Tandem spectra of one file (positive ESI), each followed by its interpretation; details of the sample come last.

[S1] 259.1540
195.102 ... 100 "C11H15O3+ (loss of C2H8O2)"
213.112 ... 74 "C11H17O4+ (loss of C2H6O)"
153.091 ... 41 "C9H13O2+"
149.096 ... 41 "C10H13O+"
227.128 ... 32 "C12H19O4+ (loss of CH4O)"
131.086 ... 29 "C10H11+"
167.107 ... 28 "C10H15O2+ (loss of C3H8O3)"
202.078 ... 26
181.122 ... 24 "C11H17O2+ (loss of C2H6O3)"
121.101 ... 19 "C9H13+"
107.085 ... 14 "C8H11+"
139.112 ... 12 "C9H15O+"
133.101 ... 9 "C10H13+"
199.112 ... 9
125.096 ... 9 "C8H13O+"
177.091 ... 8 "C11H13O2+ (loss of C2H10O3)"
91.054 ... 7 "C7H7+"
129.055 ... 5 "C6H9O3+"
171.117 ... 5
81.070 ... 5 "C6H9+"
203.083 ... 5
199.148 ... 4
67.054 ... 4 "C5H7+"
185.096 ... 4
231.138 ... 4
119.085 ... 4
109.101 ... 4
157.101 ... 4
Best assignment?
C13H23O5+; most likely C13H22O5 as [M+H]+. No structure assigned. Estimated probability 0.98. Observed at 7.2 min.

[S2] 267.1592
267.159 ... 100 "C15H23O4+ (precursor)"
235.133 ... 73 "C14H19O3+ (loss of CH4O)"
207.138 ... 67 "C13H19O2+ (loss of C2H4O2)"
217.122 ... 23 "C14H17O2+ (loss of CH6O2)"
165.091 ... 21 "C10H13O2+"
193.122 ... 20 "C12H17O2+ (loss of C3H6O2)"
202.078 ... 17
97.065 ... 16 "C6H9O+"
189.127 ... 9 "C13H17O+ (loss of C2H6O3)"
139.075 ... 9 "C8H11O2+"
129.091 ... 8 "C7H13O2+"
207.102 ... 7 "C12H15O3+ (loss of C3H8O)"
123.080 ... 7
249.148 ... 6 "C15H21O3+ (loss of H2O)"
151.075 ... 6 "C9H11O2+"
151.112 ... 6 "C10H15O+"
95.049 ... 4 "C6H7O+"
93.070 ... 4 "C7H9+"
109.065 ... 4 "C7H9O+"
69.070 ... 3 "C5H9+"
169.086 ... 3 "C9H13O3+ (loss of C6H10O)"
83.049 ... 3 "C5H7O+"
161.096 ... 3 "C11H13O+"
189.091 ... 3 "C12H13O2+ (loss of C3H10O2)"
179.107 ... 3 "C11H15O2+ (loss of C4H8O2)"
95.086 ... 3 "C7H11+"
203.084 ... 3
199.112 ... 3
What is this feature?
Composition C15H23O4+; not identified further. Estimated probability 1.00. Observed at 7.2 min.

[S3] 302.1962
253.143 ... 100 "C14H21O4+ (loss of CH7NO)"
202.078 ... 46
235.133 ... 38 "C14H19O3+ (loss of CH9NO2)"
207.138 ... 24 "C13H19O2+ (loss of C2H9NO3)"
217.122 ... 17 "C14H17O2+ (loss of CH11NO3)"
189.127 ... 9 "C13H17O+"
203.083 ... 9
285.170 ... 8 "C15H25O5+ (loss of NH3)"
225.148 ... 7 "C13H21O3+ (loss of C2H7NO2)"
135.117 ... 5 "C10H15+"
199.112 ... 5 "C14H15O+"
267.159 ... 4 "C15H23O4+ (loss of H2O + NH3)"
111.081 ... 4 "C7H11O+"
143.070 ... 4
111.044 ... 4
171.117 ... 4
151.075 ... 4
256.142 ... 3
Best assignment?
C15H28NO5+; most likely C15H24O5 as [M+NH4]+. No structure assigned. Estimated probability 0.98. Observed at 7.3 min.

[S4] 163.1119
163.112 ... 100 "C11H15O+ (precursor)"
135.117 ... 21 "C10H15+ (loss of CO)"
107.086 ... 17 "C8H11+ (loss of C3H4O)"
145.101 ... 17 "C11H13+ (loss of H2O)"
105.033 ... 11 "C7H5O+ (loss of C4H10)"
121.101 ... 11 "C9H13+ (loss of C2H2O)"
135.080 ... 10 "C9H11O+ (loss of C2H4)"
93.070 ... 7 "C7H9+ (loss of C4H6O)"
121.065 ... 4 "C8H9O+ (loss of C3H6)"
119.086 ... 3 "C9H11+ (loss of C2H4O)"
117.070 ... 3 "C9H9+ (loss of C2H6O)"
105.070 ... 3 "C8H9+ (loss of C3H6O)"
69.033 ... 3 "C4H5O+ (loss of C7H10)"
79.054 ... 2 "C6H7+ (loss of C5H8O)"
145.065 ... 2
91.054 ... 2 "C7H7+ (loss of C4H8O)"
139.982 ... 1
55.054 ... 1 "C4H7+"
95.086 ... 1 "C7H11+ (loss of C4H4O)"
135.044 ... 1
81.070 ... 1 "C6H9+ (loss of C5H6O)"
107.049 ... 1 "C7H7O+ (loss of C4H8)"
83.049 ... 1 "C5H7O+ (loss of C6H8)"
69.070 ... 1 "C5H9+ (loss of C6H6O)"
43.018 ... 1 "C2H3O+"
89.060 ... 1
123.040 ... 1
45.033 ... 1 "C2H5O+"
What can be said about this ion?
Composition C11H15O+; not identified further. Estimated probability 1.00. Observed at 7.3 min.

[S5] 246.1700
215.128 ... 100 "C11H19O4+ (loss of CH5N)"
229.143 ... 21 "C12H21O4+ (loss of NH3)"
133.101 ... 19 "C10H13+"
151.112 ... 15 "C10H15O+ (loss of C2H9NO3)"
179.107 ... 12 "C11H15O2+ (loss of CH9NO2)"
197.117 ... 8 "C11H17O3+ (loss of CH7NO)"
211.133 ... 6 "C12H19O3+ (loss of H2O + NH3)"
202.078 ... 5
161.096 ... 5 "C11H13O+ (loss of CH11NO3)"
109.101 ... 3
Best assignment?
Composition C12H24NO4+; not identified further. Estimated probability 1.00. Observed at 7.3 min.

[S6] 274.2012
225.148 ... 100 "C13H21O3+ (loss of CH7NO)"
202.078 ... 31
203.084 ... 6
257.175 ... 4
242.147 ... 4
95.086 ... 4
239.164 ... 3
Best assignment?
C14H28NO4+; most likely C14H24O4 as [M+NH4]+. No structure assigned. Estimated probability 0.93. Observed at 7.4 min.

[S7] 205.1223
205.122 ... 100 "C13H17O2+ (precursor)"
145.101 ... 22 "C11H13+ (loss of C2H4O2)"
202.078 ... 18
187.112 ... 13 "C13H15O+ (loss of H2O)"
159.117 ... 12 "C12H15+ (loss of CH2O2)"
177.127 ... 7 "C12H17O+ (loss of CO)"
163.112 ... 7 "C11H15O+ (loss of C2H2O)"
131.086 ... 7 "C10H11+ (loss of C3H6O2)"
177.091 ... 6 "C11H13O2+ (loss of C2H4)"
145.065 ... 5 "C10H9O+ (loss of C3H8O)"
163.075 ... 5 "C10H11O2+ (loss of C3H6)"
159.081 ... 5 "C11H11O+ (loss of C2H6O)"
149.023 ... 4
173.096 ... 4 "C12H13O+ (loss of CH4O)"
119.086 ... 4 "C9H11+ (loss of C4H6O2)"
125.060 ... 4 "C7H9O2+ (loss of C6H8)"
203.085 ... 4
121.101 ... 4 "C9H13+ (loss of C4H4O2)"
133.101 ... 3 "C10H13+ (loss of C3H4O2)"
161.096 ... 3 "C11H13O+ (loss of C2H4O)"
117.070 ... 3 "C9H9+ (loss of C4H8O2)"
81.070 ... 3 "C6H9+"
135.080 ... 3 "C9H11O+ (loss of C4H6O)"
149.096 ... 3 "C10H13O+ (loss of C3H4O)"
169.101 ... 3 "C13H13+ (loss of 2 H2O)"
105.070 ... 3 "C8H9+"
135.117 ... 3 "C10H15+ (loss of C3H2O2)"
187.076 ... 3
What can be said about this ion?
Composition C13H17O2+; not identified further. Estimated probability 1.00. Observed at 7.4 min.

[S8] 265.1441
265.142 ... 100 "C15H21O4+ (precursor)"
233.117 ... 94 "C14H17O3+ (loss of CH4O)"
205.122 ... 55 "C13H17O2+ (loss of C2H4O2)"
149.060 ... 33 "C9H9O2+"
202.078 ... 27
187.112 ... 13 "C13H15O+ (loss of C2H6O3)"
215.106 ... 11 "C14H15O2+ (loss of CH6O2)"
191.107 ... 10 "C12H15O2+ (loss of C3H6O2)"
251.128 ... 10 "C14H19O4+ (loss of CH2)"
125.060 ... 9 "C7H9O2+"
205.086 ... 8 "C12H13O3+ (loss of C3H8O)"
247.133 ... 8 "C15H19O3+ (loss of H2O)"
81.070 ... 7 "C6H9+"
219.138 ... 7 "C14H19O2+ (loss of CH2O2)"
203.083 ... 6
247.170 ... 5
159.117 ... 5 "C12H15+"
233.082 ... 5
177.091 ... 4 "C11H13O2+ (loss of C4H8O2)"
163.075 ... 4 "C10H11O2+"
177.127 ... 4 "C12H17O+ (loss of C3H4O3)"
173.096 ... 4 "C12H13O+ (loss of C3H8O3)"
137.060 ... 4 "C8H9O2+"
163.112 ... 4 "C11H15O+"
149.096 ... 4
145.101 ... 4
121.065 ... 3
119.085 ... 3
What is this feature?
Composition C15H21O4+; not identified further. Estimated probability 1.00. Observed at 7.4 min.

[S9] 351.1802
351.179 ... 100 "C19H27O6+ (precursor)"
202.078 ... 96
333.168 ... 22
291.158 ... 16
319.154 ... 16 "C18H23O5+ (loss of CH4O)"
273.148 ... 16 "C17H21O3+ (loss of C2H6O3)"
203.082 ... 14
259.096 ... 13
245.117 ... 12 "C15H17O3+"
301.143 ... 11 "C18H21O4+ (loss of CH6O2)"
291.120 ... 11
123.081 ... 10
319.118 ... 10
213.091 ... 9
231.102 ... 9 "C14H15O3+"
305.175 ... 9 "C18H25O4+ (loss of CH2O2)"
213.128 ... 9 "C15H17O+"
273.112 ... 8 "C16H17O4+ (loss of C3H10O2)"
189.092 ... 8 "C12H13O2+"
163.075 ... 8 "C10H11O2+"
231.138 ... 8 "C15H19O2+"
203.107 ... 8 "C13H15O2+"
259.133 ... 8 "C16H19O3+ (loss of C3H8O3)"
217.122 ... 7 "C14H17O2+"
217.087 ... 7 "C13H13O3+"
159.117 ... 7 "C12H15+"
333.133 ... 7
255.138 ... 7 "C17H19O2+ (loss of C2H8O4)"
Annotation?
Composition C19H27O6+; not identified further. This ion alone may not settle the call. Estimated probability 0.95. Observed at 7.4 min.

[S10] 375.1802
375.179 ... 100 "C21H27O6+ (precursor)"
202.078 ... 61
343.154 ... 16 "C20H23O5+ (loss of CH4O)"
315.158 ... 15 "C19H23O4+ (loss of C2H4O2)"
357.169 ... 13 "C21H25O5+ (loss of H2O)"
203.084 ... 12
297.148 ... 10 "C19H21O3+ (loss of C2H6O3)"
283.133 ... 9 "C18H19O3+ (loss of C3H8O3)"
315.122 ... 9 "C18H19O5+ (loss of C3H8O)"
269.154 ... 9 "C18H21O2+"
329.175 ... 8 "C20H25O4+ (loss of CH2O2)"
255.138 ... 8 "C17H19O2+"
357.206 ... 7
343.119 ... 6
325.144 ... 6 "C20H21O4+ (loss of CH6O2)"
311.165 ... 5 "C20H23O3+ (loss of CH2O2 + H2O)"
241.122 ... 5 "C16H17O2+"
301.143 ... 5 "C18H21O4+ (loss of C3H6O2)"
339.160 ... 5
237.128 ... 5 "C17H17O+"
273.149 ... 5 "C17H21O3+"
283.170 ... 5 "C19H23O2+ (loss of C2H4O4)"
357.134 ... 4
283.097 ... 4
297.112 ... 4 "C18H17O4+ (loss of C3H10O2)"
255.102 ... 4 "C16H15O3+"
287.128 ... 4 "C17H19O4+ (loss of C4H8O2)"
301.108 ... 4 "C17H17O5+ (loss of C4H10O)"
What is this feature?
C21H27O6+; most likely C21H26O6 as [M+H]+. No structure assigned. Estimated probability 0.84. Observed at 7.5 min.

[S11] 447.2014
447.199 ... 100 "C24H31O8+ (precursor)"
202.078 ... 58
429.191 ... 12 "C24H29O7+ (loss of H2O)"
203.083 ... 10
415.176 ... 10 "C23H27O7+ (loss of CH4O)"
387.180 ... 8 "C22H27O6+ (loss of C2H4O2)"
369.170 ... 8 "C22H25O5+ (loss of C2H6O3)"
401.196 ... 6 "C23H29O6+ (loss of CH2O2)"
397.165 ... 6 "C23H25O6+ (loss of CH6O2)"
351.159 ... 5 "C22H23O4+ (loss of C2H8O4)"
429.227 ... 5
327.159 ... 5 "C20H23O4+"
369.134 ... 5 "C21H21O6+ (loss of C3H10O2)"
355.154 ... 5 "C21H23O5+ (loss of C3H8O3)"
429.154 ... 4
327.123 ... 4 "C19H19O5+"
313.144 ... 4 "C19H21O4+"
373.200 ... 4 "C22H29O5+ (loss of C2H2O3)"
373.167 ... 4
355.118 ... 4
323.165 ... 4 "C21H23O3+"
337.144 ... 4 "C21H21O4+"
225.128 ... 4 "C16H17O+"
309.148 ... 4 "C20H21O3+"
415.139 ... 4
241.122 ... 4 "C16H17O2+"
215.107 ... 3 "C14H15O2+"
383.187 ... 3
Best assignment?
C24H31O8+; most likely C24H30O8 as [M+H]+. No structure assigned. Estimated probability 0.75. Observed at 7.5 min.

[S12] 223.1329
223.133 ... 100 "C13H19O3+ (precursor)"
85.028 ... 31 "C4H5O2+"
202.078 ... 23
163.112 ... 17 "C11H15O+ (loss of C2H4O2)"
205.123 ... 14 "C13H17O2+ (loss of H2O)"
191.107 ... 14 "C12H15O2+ (loss of CH4O)"
109.101 ... 14 "C8H13+"
121.101 ... 12 "C9H13+"
139.112 ... 11 "C9H15O+ (loss of C4H4O2)"
95.086 ... 11 "C7H11+"
177.128 ... 11 "C12H17O+ (loss of CH2O2)"
81.070 ... 11 "C6H9+"
149.023 ... 10
107.086 ... 10 "C8H11+"
173.133 ... 9
149.096 ... 8 "C10H13O+ (loss of C3H6O2)"
163.076 ... 8 "C10H11O2+ (loss of C3H8O)"
191.071 ... 8
135.081 ... 8 "C9H11O+ (loss of C4H8O2)"
191.143 ... 7
135.117 ... 7 "C10H15+ (loss of C3H4O3)"
145.101 ... 6 "C11H13+ (loss of C2H6O3)"
123.080 ... 6
149.133 ... 6 "C11H17+ (loss of C2H2O3)"
159.117 ... 6 "C12H15+ (loss of CH2O2 + H2O)"
147.117 ... 5 "C11H15+ (loss of C2H4O3)"
137.096 ... 5 "C9H13O+ (loss of C4H6O2)"
165.091 ... 5 "C10H13O2+ (loss of C3H6O)"
What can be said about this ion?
Composition C13H19O3+; not identified further. Estimated probability 1.00. Observed at 7.5 min.

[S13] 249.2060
59.049 ... 100 "C3H7O+"
57.070 ... 14 "C4H9+"
115.112 ... 11 "C7H15O+"
202.078 ... 7
173.154 ... 5 "C10H21O2+ (loss of C3H8O2)"
117.091 ... 4 "C6H13O2+"
175.075 ... 4
189.091 ... 4
Which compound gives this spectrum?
C13H29O4+; most likely C13H28O4 as [M+H]+. No structure assigned. Likely class: Organooxygen compounds. Estimated probability 0.97. Observed at 7.5 min.
Possible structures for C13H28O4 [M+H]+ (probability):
Tri(propylene glycol) butyl ether, CCCCOCC(C)OCC(C)OCC(C)O: 0.11
2-[2-(2-butoxypropoxy)propoxy]propan-1-ol, CCCCOC(C)COC(C)COC(C)CO: 0.04
3-[3-(3-butoxypropoxy)propoxy]propan-1-ol, CCCCOCCCOCCCOCCCO: 0.03
something else: 0.82

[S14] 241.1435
135.117 ... 100 "C10H15+"
202.078 ... 93
163.112 ... 74 "C11H15O+ (loss of C2H6O3)"
227.128 ... 63 "C12H19O4+ (loss of CH2)"
241.143 ... 48 "C13H21O4+ (precursor)"
205.122 ... 48 "C13H17O2+ (loss of 2 H2O)"
121.101 ... 44 "C9H13+"
191.107 ... 37 "C12H15O2+ (loss of CH6O2)"
159.117 ... 34 "C12H15+ (loss of CH6O4)"
223.087 ... 33
209.117 ... 29 "C12H17O3+ (loss of CH4O)"
177.128 ... 27 "C12H17O+ (loss of CH2O2 + H2O)"
187.112 ... 27 "C13H15O+ (loss of 3 H2O)"
223.133 ... 27 "C13H19O3+ (loss of H2O)"
135.080 ... 26 "C9H11O+"
145.101 ... 25 "C11H13+ (loss of C2H8O4)"
181.122 ... 24 "C11H17O2+ (loss of C2H4O2)"
121.065 ... 23 "C8H9O+"
93.070 ... 22 "C7H9+"
107.086 ... 19 "C8H11+"
181.086 ... 18 "C10H13O3+ (loss of C3H8O)"
181.101 ... 17
195.117 ... 16
95.085 ... 16 "C7H11+"
81.070 ... 15 "C6H9+"
109.065 ... 15 "C7H9O+"
203.084 ... 14
213.128 ... 14
Best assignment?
C13H21O4+; most likely C13H20O4 as [M+H]+. No structure assigned. Estimated probability 0.92. Observed at 7.5 min.

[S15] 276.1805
167.107 ... 100 "C10H15O2+"
227.128 ... 75 "C12H19O4+ (loss of CH7NO)"
195.102 ... 71 "C11H15O3+ (loss of C2H11NO2)"
213.112 ... 55 "C11H17O4+ (loss of C2H9NO)"
149.096 ... 18 "C10H13O+"
181.122 ... 12 "C11H17O2+ (loss of C2H9NO3)"
177.091 ... 8 "C11H13O2+ (loss of C2H13NO3)"
202.078 ... 8
121.101 ... 6 "C9H13+"
209.117 ... 6 "C12H17O3+ (loss of CH9NO2)"
139.112 ... 4 "C9H15O+"
131.086 ... 4 "C10H11+"
95.086 ... 4
107.086 ... 3
Annotation?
Composition C13H26NO5+; not identified further. Estimated probability 1.00. Observed at 7.5 min.

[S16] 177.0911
177.091 ... 100 "C11H13O2+ (precursor)"
149.096 ... 25 "C10H13O+ (loss of CO)"
131.085 ... 20 "C10H11+ (loss of CH2O2)"
135.080 ... 15 "C9H11O+ (loss of C2H2O)"
133.101 ... 15 "C10H13+ (loss of CO2)"
159.080 ... 14 "C11H11O+ (loss of H2O)"
107.086 ... 11 "C8H11+ (loss of C3H2O2)"
117.070 ... 10 "C9H9+ (loss of C2H4O2)"
159.117 ... 9
121.101 ... 8 "C9H13+ (loss of C2O2)"
93.070 ... 6 "C7H9+ (loss of C4H4O2)"
121.065 ... 6 "C8H9O+ (loss of C3H4O)"
105.070 ... 5 "C8H9+ (loss of C3H4O2)"
119.086 ... 4 "C9H11+ (loss of C2H2O2)"
91.054 ... 4 "C7H7+ (loss of C4H6O2)"
135.117 ... 4
79.054 ... 3 "C6H7+ (loss of C5H6O2)"
145.065 ... 2 "C10H9O+ (loss of CH4O)"
149.059 ... 2 "C9H9O2+ (loss of C2H4)"
111.044 ... 2 "C6H7O2+ (loss of C5H6)"
149.132 ... 2
135.044 ... 2 "C8H7O2+ (loss of C3H6)"
149.023 ... 2
69.033 ... 2 "C4H5O+"
133.065 ... 2 "C9H9O+ (loss of C2H4O)"
69.070 ... 2 "C5H9+"
81.070 ... 2 "C6H9+ (loss of C5H4O2)"
107.049 ... 2 "C7H7O+ (loss of C4H6O)"
Best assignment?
Composition C11H13O2+; not identified further. Estimated probability 1.00. Observed at 7.6 min.

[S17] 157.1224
157.122 ... 100 "C9H17O2+ (precursor)"
83.086 ... 16 "C6H11+ (loss of C3H6O2)"
69.070 ... 7 "C5H9+ (loss of C4H8O2)"
111.080 ... 7 "C7H11O+ (loss of C2H6O)"
85.101 ... 6 "C6H13+ (loss of C3H4O2)"
142.078 ... 6
97.065 ... 5 "C6H9O+ (loss of C3H8O)"
129.070 ... 5
115.964 ... 4
55.054 ... 4 "C4H7+"
113.096 ... 4 "C7H13O+ (loss of C2H4O)"
125.002 ... 3
139.075 ... 3
95.085 ... 3 "C7H11+ (loss of C2H6O2)"
133.975 ... 3
57.070 ... 2 "C4H9+"
93.070 ... 2 "C7H9+ (loss of C2H8O2)"
97.101 ... 2 "C7H13+ (loss of C2H4O2)"
112.976 ... 1
139.112 ... 1 "C9H15O+ (loss of H2O)"
121.065 ... 1
106.992 ... 1
121.101 ... 1 "C9H13+ (loss of 2 H2O)"
55.018 ... 1 "C3H3O+"
79.054 ... 1 "C6H7+ (loss of C3H10O2)"
129.091 ... 1 "C7H13O2+ (loss of C2H4)"
111.117 ... 1 "C8H15+ (loss of CH2O2)"
148.019 ... 1
Which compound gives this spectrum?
Composition C9H17O2+; not identified further. Estimated probability 1.00. Observed at 7.6 min.

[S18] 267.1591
249.148 ... 100 "C15H21O3+ (loss of H2O)"
202.078 ... 51
267.159 ... 50 "C15H23O4+ (precursor)"
207.138 ... 34 "C13H19O2+ (loss of C2H4O2)"
207.102 ... 12 "C12H15O3+ (loss of C3H8O)"
165.091 ... 11 "C10H13O2+"
203.084 ... 10
189.127 ... 7 "C13H17O+ (loss of C2H6O3)"
211.096 ... 7 "C11H15O4+ (loss of C4H8)"
235.132 ... 7 "C14H19O3+ (loss of CH4O)"
57.070 ... 6 "C4H9+"
235.096 ... 6
193.086 ... 6 "C11H13O3+ (loss of C4H10O)"
249.113 ... 5
119.085 ... 5 "C9H11+"
133.101 ... 5 "C10H13+"
123.080 ... 4
165.128 ... 4 "C11H17O+"
161.096 ... 4 "C11H13O+"
209.117 ... 4 "C12H17O3+ (loss of C3H6O)"
169.086 ... 4 "C9H13O3+ (loss of C6H10O)"
221.153 ... 4
137.096 ... 4
189.091 ... 4
231.138 ... 4
109.065 ... 4
179.106 ... 4
147.117 ... 3
What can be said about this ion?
Composition C15H23O4+; not identified further. Estimated probability 0.99. Observed at 7.6 min.

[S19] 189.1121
83.086 ... 100 "C6H11+"
189.112 ... 93 "C9H17O4+ (precursor)"
111.080 ... 65 "C7H11O+ (loss of C2H6O3)"
157.086 ... 33 "C8H13O3+ (loss of CH4O)"
139.075 ... 30 "C8H11O2+ (loss of CH6O2)"
143.107 ... 17 "C8H15O2+ (loss of CH2O2)"
69.070 ... 11 "C5H9+"
55.054 ... 9 "C4H7+"
175.097 ... 7 "C8H15O4+ (loss of CH2)"
161.096 ... 6
129.091 ... 6 "C7H13O2+ (loss of C2H4O2)"
171.102 ... 4
133.101 ... 4
125.096 ... 3
Best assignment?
Composition C9H17O4+; not identified further. Estimated probability 1.00. Observed at 7.6 min.

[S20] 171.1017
83.086 ... 100 "C6H11+ (loss of C3H4O3)"
111.080 ... 33 "C7H11O+ (loss of C2H4O2)"
69.070 ... 20 "C5H9+"
55.054 ... 19 "C4H7+"
157.086 ... 8 "C8H13O3+ (loss of CH2)"
139.075 ... 7 "C8H11O2+ (loss of CH4O)"
93.070 ... 6 "C7H9+ (loss of C2H6O3)"
121.065 ... 4 "C8H9O+ (loss of CH6O2)"
55.018 ... 3 "C3H3O+"
125.096 ... 3 "C8H13O+ (loss of CH2O2)"
Identity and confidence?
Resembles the [M+H-H2O]+ spectrum of Suberic acid (O=C(O)CCCCCCC(=O)O, m/z 157.0859); the precursor differs by +CH2. 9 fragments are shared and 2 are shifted. That gives C9H15O3+. The formula is firmer than the structure. Observed at 7.6 min.

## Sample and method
Listed for the study as a whole: Synechococcus, environmental samples
MS platform: Orbitrap Exploris 480
Method: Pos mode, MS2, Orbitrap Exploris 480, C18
Material: DOM extract with low algal extract (5 ug)
Dataset: DOM Interlab Ring Trial LCMS - Lab 26
Repository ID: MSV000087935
